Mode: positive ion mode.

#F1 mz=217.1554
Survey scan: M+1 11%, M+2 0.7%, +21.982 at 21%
55.0551 95 C4H7+ (C6H14N2O3 lost)
70.0659 123 C4H8N+ (C6H13NO3 lost)
72.0815 999 C4H10N+ (C6H11NO3 lost)
84.0813 565 C5H10N+ (C5H11NO3 lost)
86.0971 50 C5H12N+ (C5H9NO3 lost)
95.0609 34
100.0764 34
112.0759 141 C6H10NO+ (C4H11NO2 lost)
116.0710 31
118.0866 32
130.0862 105 C6H12NO2+ (C4H9NO lost)
144.1021 49 C7H14NO2+ (C3H7NO lost)
154.1231 130 C9H16NO+ (CH5NO2 lost)
171.1490 33
172.1332 70 C9H18NO2+ (CH3NO lost)
174.1023 46
200.1283 34
217.1546 120 C10H21N2O3+ precursor
Identity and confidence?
C10H21N2O3+; most likely C10H20N2O3 as [M+H]+. No structure assigned. Retention time: 106 s. Collision energy 40.

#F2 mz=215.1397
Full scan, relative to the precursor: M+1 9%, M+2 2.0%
55.0551 82 C4H7+ (C6H12N2O3 lost)
56.0503 26
70.0659 402 C4H8N+ (C6H11NO3 lost)
72.0815 654 C4H10N+ (C6H9NO3 lost)
73.0847 19
84.0451 26
84.0813 95 C5H10N+ (C5H9NO3 lost)
86.0971 82 C5H12N+ (C5H7NO3 lost)
97.0766 24
98.0605 37
102.0555 20
116.0709 999 C5H10NO2+ (C5H9NO lost)
117.0741 30
125.0712 214 C6H9N2O+ (C4H10O2 lost)
144.1024 58 C7H14NO2+ (C3H5NO lost)
151.0504 20
169.0612 304
215.1388 137 C10H19N2O3+ precursor
Annotation?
Composition C10H19N2O3+; not identified further. Retention time: 111 s. Collision energy 40.

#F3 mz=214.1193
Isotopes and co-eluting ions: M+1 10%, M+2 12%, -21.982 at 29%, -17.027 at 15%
55.0551 126 C4H7+ (C5H9N3O3 lost)
70.0659 648 C4H8N+ (C5H8N2O3 lost)
72.0815 827 C4H10N+ (C5H6N2O3 lost)
84.0815 186 C5H10N+ (C4H6N2O3 lost)
86.0971 52 C5H12N+ (C4H4N2O3 lost)
97.0766 62 C5H9N2+ (C4H7NO3 lost)
115.0872 60 C5H11N2O+ (C4H5NO2 lost)
116.0712 999 C5H10NO2+ (C4H6N2O lost)
121.0767 54 C7H9N2+ (C2H7NO3 lost)
125.0712 86 C6H9N2O+ (C3H7NO2 lost)
127.0869 87 C6H11N2O+ (C3H5NO2 lost)
138.1027 154 C7H12N3+ (C2H4O3 lost)
144.1023 85 C7H14NO2+ (C2H2N2O lost)
168.1134 850 C8H14N3O+ (CH2O2 lost)
169.0612 125 C7H9N2O3+ (C2H7N lost)
182.0933 331 C8H12N3O2+ (CH4O lost)
197.0920 133 C9H13N2O3+ (NH3 lost)
214.1189 891 C9H16N3O3+ precursor
What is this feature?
C9H16N3O3+; most likely C9H15N3O3 as [M+H]+. No structure assigned. Retention time: 106 s. Collision energy 40.
Candidates for C9H15N3O3 [M+H]+, with the chance of each: 0.13 CC(C)C(NC(=O)C=CC(=N)N)C(=O)O (in silico) | 0.87 none of these

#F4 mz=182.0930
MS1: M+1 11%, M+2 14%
67.0551 86 C5H7+ (C3H5N3O2 lost)
70.0659 57 C4H8N+ (C4H4N2O2 lost)
83.0611 54 C4H7N2+ (C4H5NO2 lost)
84.0813 59 C5H10N+ (C3H2N2O2 lost)
91.0549 62 C7H7+ (CH5N3O2 lost)
94.0658 568 C6H8N+ (C2H4N2O2 lost)
95.0498 66 C6H7O+ (C2H5N3O lost)
95.0609 57 C5H7N2+ (C3H5NO2 lost)
105.0339 318 C7H5O+ (CH7N3O lost)
113.9640 113
119.0495 71
123.0446 95 C7H7O2+ (CH5N3 lost)
136.0762 225
136.0870 368 C7H10N3+ (CH2O2 lost)
150.0550 64
154.0972 460 C7H12N3O+ (CO lost)
165.0542 59
182.0932 999 C8H12N3O2+ precursor
What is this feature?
Composition C8H12N3O2+; not identified further. Likely class: Diazines. Possibly formed in the source. Retention time: 104 s. Collision energy 40.

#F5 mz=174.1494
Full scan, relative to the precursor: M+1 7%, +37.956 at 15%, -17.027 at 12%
55.0551 31 C4H7+ (C5H13NO2 lost)
58.0659 188 C3H8N+ (C6H12O2 lost)
59.0739 93
60.0817 489 C3H10N+ (C6H10O2 lost)
69.0708 93 C5H9+ (C4H11NO2 lost)
70.0659 101 C4H8N+ (C5H12O2 lost)
72.0815 39 C4H10N+ (C5H10O2 lost)
73.0655 52 C4H9O+ (C5H11NO lost)
84.0813 72 C5H10N+ (C4H10O2 lost)
85.0291 58 C4H5O2+ (C5H15N lost)
86.0971 25 C5H12N+ (C4H8O2 lost)
87.0447 37 C4H7O2+ (C5H13N lost)
112.0761 31 C6H10NO+ (C3H10O lost)
128.0708 91
128.1072 61 C7H14NO+ (C2H6O lost)
146.0604 39
156.1021 25
174.1492 999 C9H20NO2+ precursor
Which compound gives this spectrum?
Composition C9H20NO2+; not identified further. Retention time: 102 s. Collision energy 40.

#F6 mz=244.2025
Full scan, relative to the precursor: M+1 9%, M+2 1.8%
58.0659 43 C3H8N+ (C9H18N2O2 lost)
70.0658 263 C4H8N+ (C8H18N2O2 lost)
72.0451 49 C3H6NO+ (C9H20N2O lost)
72.0815 73 C4H10N+ (C8H16N2O2 lost)
84.0813 140 C5H10N+ (C7H16N2O2 lost)
86.0607 85 C4H8NO+ (C8H18N2O lost)
86.0970 103 C5H12N+ (C7H14N2O2 lost)
100.0763 999 C5H10NO+ (C7H16N2O lost)
114.0917 427 C6H12NO+ (C6H14N2O lost)
116.0711 54 C5H10NO2+ (C7H16N2 lost)
127.0868 81 C6H11N2O+ (C6H15NO lost)
128.0708 39
128.1072 123 C7H14NO+ (C5H12N2O lost)
132.0654 124
155.0814 50
198.1247 43
227.1749 42
244.2015 990 C12H26N3O2+ precursor
What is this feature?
C12H26N3O2+; most likely C12H25N3O2 as [M+H]+. No structure assigned. Likely class: Carboxylic acids and derivatives. Retention time: 92 s. Collision energy 40.
Candidates for C12H25N3O2 [M+H]+, with the chance of each: 0.17 CCC(=O)NCCCCNCCCNC(C)=O (in silico) | 0.04 CCC(=O)NCCCNCCCCNC(C)=O (in silico) | 0.79 none of these

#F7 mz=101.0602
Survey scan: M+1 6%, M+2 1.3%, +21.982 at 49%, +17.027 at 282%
55.0187 127 C3H3O+ (C2H6O lost)
55.0551 999 C4H7+ (CH2O2 lost)
56.0504 178
56.9657 64
57.0343 60 C3H5O+ (C2H4O lost)
57.0707 61 C4H9+ (CO2 lost)
59.0499 432 C3H7O+ (C2H2O lost)
60.0452 123
73.0293 192 C3H5O2+ (C2H4 lost)
74.0607 60
74.0974 61
78.9980 53
81.0704 176
83.0498 311 C5H7O+ (H2O lost)
83.0772 122
85.0291 180 C4H5O2+ (CH4 lost)
97.0081 224
101.0604 512 C5H9O2+ precursor
What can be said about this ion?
C5H9O2+; most likely C5H8O2 as [M+H]+. No structure assigned. Retention time: 94 s. Collision energy 40.

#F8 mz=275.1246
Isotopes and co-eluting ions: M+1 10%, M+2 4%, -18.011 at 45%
70.0659 999 C4H8N+
84.0815 198 C5H10N+ (C6H9NO6 lost)
86.0971 106 C5H12N+ (C6H7NO6 lost)
87.0321 37
88.0399 51 C3H6NO2+ (C8H13NO4 lost)
98.0971 34
101.0238 43 C4H5O3+ (C7H14N2O3 lost)
112.0761 677 C6H10NO+ (C5H9NO5 lost)
115.0869 56 C5H11N2O+ (C6H8O5 lost)
116.0709 36
175.1077 49 C7H15N2O3+ (C4H4O3 lost)
191.1542 59
197.0923 114 C9H13N2O3+ (C2H6O3 lost)
212.1277 38
215.1028 49 C9H15N2O4+ (C2H4O2 lost)
230.1394 147
257.1129 92 C11H17N2O5+ (H2O lost)
258.1339 112
What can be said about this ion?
C11H19N2O6+; most likely C11H18N2O6 as [M+H]+. No structure assigned. Retention time: 101 s. Collision energy 40.
Candidates for C11H18N2O6 [M+H]+, with the chance of each: 0.08 CC(=O)NCCCC(NC(=O)CCC(=O)O)C(=O)O (in silico) | 0.07 CC(=O)NC(CCCNC(=O)CCC(=O)O)C(=O)O (in silico) | 0.85 none of these

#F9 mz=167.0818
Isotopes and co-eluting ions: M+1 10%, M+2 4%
67.0551 11
70.0658 10
79.0550 12
83.0612 15 C4H7N2+ (C4H4O2 lost)
84.0450 9
84.0812 14
84.9604 63
95.0609 18 C5H7N2+ (C3H4O2 lost)
102.9707 10
122.0604 12
125.0711 18 C6H9N2O+ (C2H2O lost)
127.0505 11
139.0505 379 C6H7N2O2+ (C2H4 lost)
140.0345 47
140.0540 11
140.0706 37 C7H10NO2+ (HCN lost)
150.0553 15
167.0818 999 C8H11N2O2+ precursor
Best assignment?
Composition C8H11N2O2+; not identified further. Retention time: 91 s. Collision energy 40.

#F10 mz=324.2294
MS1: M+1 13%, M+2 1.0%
58.0661 68 C3H8N+
70.0659 111 C4H8N+
72.0815 958 C4H10N+
84.0450 32
84.0815 313 C5H10N+
86.0971 51 C5H12N+
100.0763 97 C5H10NO+
110.0719 35
112.1126 62 C7H14N+
116.0712 32
130.0865 44 C6H12NO2+ (C11H18N2O lost)
137.0599 883 C8H9O2+ (C9H21N3O lost)
179.0704 117 C10H11O3+ (C7H19N3 lost)
195.1124 40
236.1284 999 C13H18NO3+ (C4H12N2 lost)
253.1544 168 C13H21N2O3+ (C4H9N lost)
307.2027 384 C17H27N2O3+ (NH3 lost)
324.2290 865 C17H30N3O3+ precursor
Annotation?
C17H30N3O3+; most likely C17H29N3O3 as [M+H]+. No structure assigned. Retention time: 106 s. Collision energy 40.
Candidates for C17H29N3O3 [M+H]+, with the chance of each: 0.08 COc1cc(CCC(=O)NCCCCNCCCN)ccc1O (in silico) | 0.06 COc1cc(CCC(=O)NCCCNCCCCN)ccc1O (in silico) | 0.03 COc1ccc(CCC(=O)NCCCNCCCCN)cc1O (in silico) | 0.83 none of these

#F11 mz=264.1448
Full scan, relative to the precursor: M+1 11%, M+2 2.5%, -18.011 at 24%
69.0705 57 C5H9+ (C6H13NO6 lost)
84.0814 48 C5H10N+ (C6H12O6 lost)
85.0290 49 C4H5O2+ (C7H17NO4 lost)
86.0969 291 C5H12N+ (C6H10O6 lost)
87.0321 220
88.0397 98 C3H6NO2+ (C8H16O4 lost)
98.0969 100 C6H12N+ (C5H10O6 lost)
99.0445 44 C5H7O2+ (C6H15NO4 lost)
126.0555 44 C6H8NO2+ (C5H14O4 lost)
128.1071 95 C7H14NO+ (C4H8O5 lost)
131.0579 197
132.1020 64 C6H14NO2+ (C5H8O4 lost)
182.1179 208 C10H16NO2+ (CH6O4 lost)
200.1278 900
218.1384 260
228.1231 350 C11H18NO4+ (2 H2O lost)
246.1341 999 C11H20NO5+ (H2O lost)
264.1451 134 C11H22NO6+ precursor
Identity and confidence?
C11H22NO6+; most likely C11H21NO6 as [M+H]+. No structure assigned. Retention time: 97 s. Collision energy 40.
Candidates for C11H21NO6 [M+H]+, with the chance of each: 0.42 CC(C)CC(NCC(=O)C(O)C(O)CO)C(=O)O | 0.06 CC(C)CC(NCC1(O)OCC(O)C1O)C(=O)O (in silico) | 0.04 CCC(C)C(NCC(=O)C(O)C(O)CO)C(=O)O | 0.48 none of these

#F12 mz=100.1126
53.0395 29
54.0428 14
55.0188 17
55.0551 999 C4H7+ (C2H7N lost)
56.0503 193 C3H6N+ (C3H8 lost)
56.0584 48
57.0344 19
58.0296 12
58.0377 13
59.0499 257
67.9985 36
72.0815 30
80.0583 116
82.0742 468
83.0498 101
83.0863 153 C6H11+ (NH3 lost)
86.0042 14
100.1125 277 C6H14N+ precursor
Which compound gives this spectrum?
C6H14N+; most likely C6H13N as [M+H]+. No structure assigned. Retention time: 108 s. Collision energy 40.
Candidates for C6H13N [M+H]+, with the chance of each: 0.14 Hexamethyleneimine, C1CCCNCC1 | 0.05 Cyclohexylamine, NC1CCCCC1 | 0.05 CC1CCCCN1 | 0.76 none of these

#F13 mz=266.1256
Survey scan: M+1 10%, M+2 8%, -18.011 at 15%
69.0343 13
70.0658 36
71.0499 16
72.0816 14
73.0292 19
84.0814 49 C5H10N+ (C6H6N4O3 lost)
86.0970 17
95.0609 11
99.0445 26
117.0548 47 C5H9O3+ (C6H7N5 lost)
120.0811 11
150.0572 12
150.0778 999 C6H8N5+ (C5H8O3 lost)
152.0570 42 C5H6N5O+ (C6H10O2 lost)
220.1093 16
220.1435 11
248.1396 11
266.1248 64 C11H16N5O3+ precursor
Annotation?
C11H16N5O3+; most likely C11H15N5O3 as [M+H]+. No structure assigned. Retention time: 111 s. Collision energy 40.
Candidates for C11H15N5O3 [M+H]+, with the chance of each: 0.22 N6-Methyl-deoxyadenosine, CNc1ncnc2c1ncn2C1CC(O)C(CO)O1 | 0.78 none of these

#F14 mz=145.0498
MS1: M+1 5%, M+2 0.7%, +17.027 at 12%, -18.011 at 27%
53.0392 109 C4H5+ (C2H4O4 lost)
55.0186 37
57.0343 34
58.0659 28
70.0738 27
71.0499 274 C4H7O+ (C2H2O3 lost)
72.0816 446
81.0339 142 C5H5O+ (CH2O2 + H2O lost)
84.0813 54
85.0289 87 C4H5O2+ (C2H4O2 lost)
86.0968 43
99.0445 999 C5H7O2+ (CH2O2 lost)
100.1124 50
112.1127 133
118.0652 29
122.0196 54
127.0394 144 C6H7O3+ (H2O lost)
145.0498 44 C6H9O4+ precursor
Which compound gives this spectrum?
Composition C6H9O4+; not identified further. Retention time: 87 s. Collision energy 40.

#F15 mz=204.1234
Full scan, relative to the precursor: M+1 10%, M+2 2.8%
55.0551 362 C4H7+ (C5H11NO4 lost)
59.0500 79 C3H7O+ (C6H11NO3 lost)
70.0659 85 C4H8N+ (C5H10O4 lost)
83.0497 102 C5H7O+ (C4H11NO3 lost)
84.0450 115 C4H6NO+ (C5H12O3 lost)
98.0971 676 C6H12N+ (C3H6O4 lost)
101.0603 482 C5H9O2+ (C4H9NO2 lost)
104.0713 215 C4H10NO2+ (C5H8O2 lost)
107.0494 91 C7H7O+ (C2H11NO3 lost)
112.1126 185 C7H14N+ (C2H4O4 lost)
126.0552 89 C6H8NO2+ (C3H10O2 lost)
126.0915 999 C7H12NO+ (C2H6O3 lost)
138.0547 83 C7H8NO2+ (C2H10O2 lost)
144.1024 755 C7H14NO2+ (C2H4O2 lost)
149.0237 90
154.0864 131 C8H12NO2+ (CH6O2 lost)
158.1180 768 C8H16NO2+ (CH2O2 lost)
204.1225 785 C9H18NO4+ precursor
What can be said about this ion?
Composition C9H18NO4+; not identified further. Retention time: 89 s. Collision energy 40.

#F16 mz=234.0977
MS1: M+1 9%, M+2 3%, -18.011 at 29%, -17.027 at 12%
56.0503 702 C3H6N+ (C6H10O6 lost)
68.0502 47 C4H6N+ (C5H10O6 lost)
70.0659 140 C4H8N+ (C5H8O6 lost)
74.0608 391 C3H8NO+ (C6H8O5 lost)
84.0450 71 C4H6NO+ (C5H10O5 lost)
84.0815 86 C5H10N+ (C4H6O6 lost)
86.0970 99 C5H12N+ (C4H4O6 lost)
87.0446 124 C4H7O2+ (C5H9NO4 lost)
95.0609 224
102.0553 999 C4H8NO2+ (C5H8O4 lost)
110.0718 52
116.0711 55 C5H10NO2+ (C4H6O4 lost)
124.0870 47
142.1231 53
162.1024 161
188.0919 439 C8H14NO4+ (CH2O2 lost)
188.1279 241
234.0949 145
Annotation?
C9H16NO6+; most likely C9H15NO6 as [M+H]+. No structure assigned. Likely class: Carboxylic acids and derivatives. Retention time: 88 s. Collision energy 40.
Candidates for C9H15NO6 [M+H]+, with the chance of each: 0.08 CC(O)C(NC(=O)CCCC(=O)O)C(=O)O (in silico) | 0.03 2-[(1-carboxy-2-methylpropyl)amino]butanedioic acid, CC(C)C(NC(CC(=O)O)C(=O)O)C(=O)O | 0.89 none of these

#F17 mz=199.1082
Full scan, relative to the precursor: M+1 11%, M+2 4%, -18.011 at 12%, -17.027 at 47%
61.0292 116 C2H5O2+ (C7H10N2O lost)
69.0705 226 C5H9+ (C4H6N2O3 lost)
70.0659 219 C4H8N+ (C5H7NO3 lost)
72.0816 174 C4H10N+ (C5H5NO3 lost)
82.0660 95 C5H8N+ (C4H7NO3 lost)
84.0814 279 C5H10N+ (C4H5NO3 lost)
109.0767 189 C6H9N2+ (C3H6O3 lost)
121.0766 756 C7H9N2+ (C2H6O3 lost)
125.0711 185 C6H9N2O+ (C3H6O2 lost)
133.0763 200 C8H9N2+ (CH6O3 lost)
135.0919 701 C8H11N2+ (CH2O2 + H2O lost)
137.0709 165 C7H9N2O+ (C2H6O2 lost)
145.0766 121 C9H9N2+ (3 H2O lost)
151.0869 148 C8H11N2O+ (CH4O2 lost)
163.0870 999 C9H11N2O+ (2 H2O lost)
181.0976 630 C9H13N2O2+ (H2O lost)
182.0815 249 C9H12NO3+ (NH3 lost)
199.1086 968 C9H15N2O3+ precursor
Identity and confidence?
C9H15N2O3+; most likely C9H14N2O3 as [M+H]+. No structure assigned. Retention time: 111 s. Collision energy 40.
Candidates for C9H14N2O3 [M+H]+, with the chance of each: 0.36 2-Methyl-3-(2',3',4'-trihydroxybutyl)pyrazine, Cc1nccnc1CC(O)C(O)CO | 0.13 4-(6-methylpyrazin-2-yl)butane-1,2,3-triol, Cc1cncc(CC(O)C(O)CO)n1 | 0.51 none of these

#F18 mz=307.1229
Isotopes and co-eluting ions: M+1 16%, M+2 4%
70.0660 22
81.0453 69 C4H5N2+
84.0814 81 C5H10N+
113.0296 12
122.0718 935 C6H8N3+ (C8H11NO2S lost)
124.0869 16
126.0376 17
132.0841 56 C6H14NS+ (C8H5N3O2 lost)
144.0482 520 C6H10NOS+ (C8H9N3O lost)
152.0704 11
164.0817 999 C8H10N3O+ (C6H9NOS lost)
165.0857 11
307.1213 115 C14H19N4O2S+ precursor
Annotation?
C14H19N4O2S+; most likely C14H19N4O2S as [M]+. No structure assigned. Likely class: Diazines. Retention time: 95 s. Collision energy 40.
Candidates for C14H19N4O2S [M]+, with the chance of each: 0.20 CC(=O)Nc1nc(C)ncc1C[n+]1csc(CCO)c1C (in silico) | 0.09 CC(=O)OCCc1sc[n+](Cc2cnc(C)nc2N)c1C | 0.03 CC(=O)Nc1ccc(C[n+]2csc(CCO)c2C)c(N)n1 | 0.68 none of these

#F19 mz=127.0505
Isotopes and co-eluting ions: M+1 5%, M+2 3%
54.0347 49 C3H4N+ (C2H3NO2 lost)
56.0503 52 C3H6N+ (C2HNO2 lost)
81.0452 18 C4H5N2+ (CH2O2 lost)
82.0295 59 C4H4NO+ (CH3NO lost)
82.0656 6
84.0450 181 C4H6NO+ (HNCO lost)
109.0400 141 C5H5N2O+ (H2O lost)
110.0239 519 C5H4NO2+ (NH3 lost)
111.0272 7
127.0503 999 C5H7N2O2+ precursor
Best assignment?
[M+H]+ of Thymine (C5H6N2O2); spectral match. Cc1cnc(O)nc1O. Compound class: Organoheterocyclic compounds > Diazines. Retention time: 93 s. Collision energy 40.

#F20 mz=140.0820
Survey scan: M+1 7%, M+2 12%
69.0839 19
70.0658 749 C4H8N+ (C2H2N2O lost)
71.0609 26
71.0692 18
81.0454 24
84.0813 18
85.0767 10
94.0658 16
95.0609 29
98.0605 11
107.0499 20
108.0532 14
112.0397 123
112.0871 185 C5H10N3+ (CO lost)
123.0553 26
140.0819 999 C6H10N3O+ precursor
What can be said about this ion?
Composition C6H10N3O+; not identified further. Retention time: 89 s. Collision energy 40.

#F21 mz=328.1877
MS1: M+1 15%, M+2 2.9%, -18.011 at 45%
68.0502 82 C4H6N+
70.0659 999 C4H8N+
72.0815 49 C4H10N+
84.0815 93 C5H10N+
86.0607 612 C4H8NO+
109.0766 32
110.0718 40
114.0553 70 C5H8NO2+
116.0712 38
142.0501 36
156.0769 25
185.0920 40
185.1286 33
196.1447 47 C10H18N3O+ (C5H8O4 lost)
211.1079 25
231.1341 600 C10H19N2O4+ (C5H7NO lost)
310.1286 69
328.1876 514 C15H26N3O5+ precursor
What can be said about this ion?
C15H26N3O5+; most likely C15H25N3O5 as [M+H]+. No structure assigned. Retention time: 107 s. Collision energy 40.
Candidates for C15H25N3O5 [M+H]+, with the chance of each: 0.20 CC(C)C(NC(=O)C1CC(O)CN1C(=O)C1CCCN1)C(=O)O (in silico) | 0.80 none of these

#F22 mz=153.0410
69.0707 36
79.0550 29
92.0501 37
93.0703 38
97.0652 76
107.0495 56
107.0862 43
108.0448 48
109.1015 39
110.0352 669 C4H4N3O+ (HNCO lost)
110.0604 58
111.0443 29
112.0508 161
126.0551 74
128.0458 134
135.1171 36
136.0760 178
153.0413 999 C5H5N4O2+ precursor
What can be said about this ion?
Composition C5H5N4O2+; not identified further. Retention time: 98 s. Collision energy 40.
Candidates for C5H4N4O2 [M+H]+, with the chance of each: 0.07 Oxypurinol, O=c1nc2[nH][nH]cc-2c(=O)[nH]1 | 0.05 3-hydroxy-7H-purin-6-one, O=c1ncn(O)c2nc[nH]c12 | 0.88 none of these

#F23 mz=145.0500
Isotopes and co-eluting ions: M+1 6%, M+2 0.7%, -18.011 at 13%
53.0395 112 C4H5+ (C2H4O4 lost)
55.0186 28
57.0342 54 C3H5O+ (C3H4O3 lost)
69.0343 12
71.0499 405 C4H7O+ (C2H2O3 lost)
72.0814 82
72.8967 15
81.0341 117 C5H5O+ (CH2O2 + H2O lost)
84.0813 68
85.0293 60 C4H5O2+ (C2H4O2 lost)
99.0445 999 C5H7O2+ (CH2O2 lost)
99.1375 14
100.0479 41
112.1119 15
122.0191 52
127.0393 225 C6H7O3+ (H2O lost)
136.0567 13
145.0507 293 C6H9O4+ precursor
Annotation?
Composition C6H9O4+; not identified further. Retention time: 108 s. Collision energy 40.

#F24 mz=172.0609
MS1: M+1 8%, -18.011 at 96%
55.0551 112 C4H7+ (C3H3NO4 lost)
56.0503 978 C3H6N+ (C4H4O4 lost)
70.0659 298 C4H8N+ (C3H2O4 lost)
72.0452 105 C3H6NO+ (C4H4O3 lost)
72.0815 123 C4H10N+ (C3O4 lost)
74.0608 435 C3H8NO+ (C4H2O3 lost)
84.0451 999 C4H6NO+ (C3H4O3 lost)
84.0813 568 C5H10N+ (C2O4 lost)
86.0971 137
102.0554 683 C4H8NO2+ (C3H2O2 lost)
116.0712 188 C5H10NO2+ (C2O2 lost)
126.0552 526 C6H8NO2+ (CH2O2 lost)
126.0915 131
127.0868 109
130.0500 525 C5H8NO3+ (C2H2O lost)
148.9771 149
155.1182 300
172.0606 369 C7H10NO4+ precursor
What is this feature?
Composition C7H10NO4+; not identified further. Retention time: 105 s. Collision energy 40.
Candidates, with the chance of each: 0.09 CC(=O)C(=O)NC(C(=O)O)C(C)O as [M+H-H2O]+ (in silico) | 0.07 2-oxo-N-[(3S)-2-oxooxolan-3-yl]propanamide, CC(=O)C(=O)NC1CCOC1=O as [M+H]+ | 0.03 3-hydroxy-2-(prop-2-ynoylamino)butanoic acid, C#CC(=O)NC(C(=O)O)C(C)O as [M+H]+ | 0.81 none of these

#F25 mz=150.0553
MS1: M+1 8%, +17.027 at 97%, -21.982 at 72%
56.0503 80
61.0114 56
67.0550 187 C5H7+ (C3HNO2 lost)
79.0548 40 C6H7+ (C2HNO2 lost)
93.0703 41
94.0658 492 C6H8N+ (C2O2 lost)
95.0495 56 C6H7O+ (C2HNO lost)
99.0037 55
100.0250 66
104.0536 52
105.0039 43
106.0658 160 C7H8N+ (CO2 lost)
122.0196 114
122.0323 44
122.0605 357 C7H8NO+ (CO lost)
128.0197 117
133.0319 41
150.0552 999 C8H8NO2+ precursor
Which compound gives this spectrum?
Composition C8H8NO2+; not identified further. Possibly formed in the source. Retention time: 100 s. Collision energy 40.

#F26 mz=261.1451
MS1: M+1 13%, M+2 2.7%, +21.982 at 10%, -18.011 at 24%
69.0706 103 C5H9+ (C6H12N2O5 lost)
70.0660 99 C4H8N+ (C7H13NO5 lost)
84.0451 66 C4H6NO+ (C7H15NO4 lost)
84.0813 576 C5H10N+ (C6H11NO5 lost)
86.0971 999 C5H12N+ (C6H9NO5 lost)
98.0972 31
107.0496 31 C7H7O+ (C4H14N2O4 lost)
112.0760 43
130.0504 42 C5H8NO3+ (C6H13NO2 lost)
130.0864 138 C6H12NO2+ (C5H9NO3 lost)
144.1024 35
148.0608 143 C5H10NO4+ (C6H11NO lost)
156.1020 34
198.1129 45
215.1387 108
219.1343 48
243.1338 65 C11H19N2O4+ (H2O lost)
261.1447 272 C11H21N2O5+ precursor
Annotation?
Tentative: Leu-Glu (C11H20N2O5, [M+H]+), CC(C)CC(N)C(=O)NC(CCC(=O)O)C(=O)O, or a close isomer. Retention time: 87 s. Collision energy 40.

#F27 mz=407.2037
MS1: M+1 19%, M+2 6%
70.0659 122 C4H8N+
81.0340 106 C5H5O+
84.0815 171 C5H10N+
86.0606 117 C4H8NO+
86.0970 221 C5H12N+
98.0970 98 C6H12N+
128.1073 114 C7H14NO+
132.0655 305 C5H10NO3+
144.0658 95 C6H10NO3+
164.1073 277 C10H14NO+
194.1179 91 C11H16NO2+
212.1284 221 C11H18NO3+ (C6H13NO6 lost)
230.1392 816 C11H20NO4+ (C6H11NO5 lost)
245.1500 176 C11H21N2O4+ (C6H10O5 lost)
323.1605 646 C16H23N2O5+ (CH8O4 lost)
371.1809 999 C17H27N2O7+ (2 H2O lost)
389.1920 346 C17H29N2O8+ (H2O lost)
407.2000 270 C17H31N2O9+ precursor
Best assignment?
C17H31N2O9+; most likely C17H30N2O9 as [M+H]+. No structure assigned. Retention time: 108 s. Collision energy 40.

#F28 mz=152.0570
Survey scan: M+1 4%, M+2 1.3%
109.0515 16 C4H5N4+ (HNCO lost)
110.0353 99 C4H4N3O+ (CH2N2 lost)
128.0460 42
134.0461 7 C5H4N5+ (H2O lost)
135.0303 125 C5H3N4O+ (NH3 lost)
136.0145 5
152.0569 999 C5H6N5O+ precursor
Identity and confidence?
[M+H]+ of guanine (C5H5N5O); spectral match. Nc1nc(=O)c2[nH]cnc2[nH]1 A positional isomer or stereoisomer could give the same spectrum. Retention time: 93 s. Collision energy 40.

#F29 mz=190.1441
56.0503 28
60.0817 29
69.0706 203 C5H9+ (C4H11NO3 lost)
70.0659 18
74.0245 33
76.0399 151 C2H6NO2+ (C7H14O lost)
84.0814 22
87.0447 79 C4H7O2+ (C5H13NO lost)
88.0397 129 C3H6NO2+ (C6H14O lost)
98.0969 306 C6H12N+ (C3H8O3 lost)
116.0346 19
116.1070 25
130.0500 22
134.0447 54
144.1024 999 C7H14NO2+ (C2H6O lost)
144.1384 19
145.1054 43
190.1435 287 C9H20NO3+ precursor
Identity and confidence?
C9H20NO3+; most likely C9H19NO3 as [M+H]+. No structure assigned. Retention time: 88 s. Collision energy 40.

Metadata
Source: Mus musculus
Mass spectrometer: ABI Sciex 5600 TripleTOF
Preparation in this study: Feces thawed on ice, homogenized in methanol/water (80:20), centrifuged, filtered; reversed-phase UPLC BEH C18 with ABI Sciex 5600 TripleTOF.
Treatment: ovariectomy plus saline injection
Material: Feces
Sample: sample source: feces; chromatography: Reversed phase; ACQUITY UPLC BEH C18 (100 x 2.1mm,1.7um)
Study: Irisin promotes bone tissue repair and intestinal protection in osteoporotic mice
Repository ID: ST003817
